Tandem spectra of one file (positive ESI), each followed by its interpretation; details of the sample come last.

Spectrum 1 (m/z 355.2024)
strong (>30%): 122.0973 [C8H12N+] 124.1129 [C8H14N+] 130.0659 [C9H8N+]
medium (5-30%): 129.0706 [C10H9+] 130.1674 140.1077 [C8H14NO+] 144.0814 [C10H10N+] 150.0928 [C9H12NO+] 156.0812 [C11H10N+ loss of C10H17NO3] 158.0617 167.0741 168.0889 172.0769 [C11H10NO+ loss of C10H17NO2] 180.0879 182.1034 196.0778
weak (<5%): 103.0551 107.0779 108.0808 136.1122 [C9H14N+] 154.0666 194.0958
Interpretation: The ion is C21H27N2O3+. Class: Vobasan alkaloids.

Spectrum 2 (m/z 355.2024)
strong (>30%): 122.0972 [C8H12N+] 130.0659 [C9H8N+]
medium (5-30%): 103.0549 [C8H7+] 107.0740 108.0812 [C7H10N+] 124.1126 [C8H14N+] 127.0550 [C10H7+] 128.0563 129.0700 [C10H9+] 130.1675 138.0559 [C7H8NO2+] 154.0661 [C11H8N+] 167.0742 168.0816 [C12H10N+ loss of C9H17NO3] 180.0824
weak (<5%): 109.0892 110.0611 [C6H8NO+] 115.0549 [C9H7+] 117.0601 144.0807 [C10H10N+] 152.0701 [C8H10NO2+] 166.0709
Interpretation: The ion is C21H27N2O3+. Class: Vobasan alkaloids.

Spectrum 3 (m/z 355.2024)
strong (>30%): 130.0659 [C9H8N+ indolylmethyl (quinolinium)] 140.1081 [C8H14NO+] 168.1023 [C9H14NO2+ loss of C12H13NO] 182.1177 [C10H16NO2+ loss of C11H11NO] 355.2033 [C21H27N2O3+ (precursor)]
medium (5-30%): 122.0970 [C8H12N+] 124.1128 [C8H14N+] 144.0814 [C10H10N+] 150.0930 152.1077 [C9H14NO+] 156.0816 [C11H10N+ loss of C10H17NO3] 158.0616 172.0767 [C11H10NO+ loss of C10H17NO2] 178.1232 [C11H16NO+ loss of C10H11NO2] 198.1491 [C11H20NO2+ loss of C10H7NO] 210.0936 224.0727 253.1709 [C17H21N2+ loss of C4H6O3] 279.1563 281.1661 [C18H21N2O+ loss of C3H6O2] 295.1817 [C19H23N2O+ loss of C2H4O2] 323.1767 [C20H23N2O2+ loss of CH4O]
Interpretation: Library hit: Ervatamine; C21H26N2O3; [M+H]+; CCC1CN(C)CC2(C(=O)OC)Cc3c([nH]c4ccccc34)C(=O)CC12. Class: Alkaloids and derivatives > Ervatamia alkaloids.

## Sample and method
Method: LC-ESI-QTOF positive mode, C18, MS/MS 30/50/70 eV
Material: pure compound standard: Ervatamine
Extract: methanol
Run type: standard
Title: MetaboLights MTBLS142 - GNPS Collected tandem mass spectrometry data on monoterpene indole alkaloids from natural product chemistry research
Accession: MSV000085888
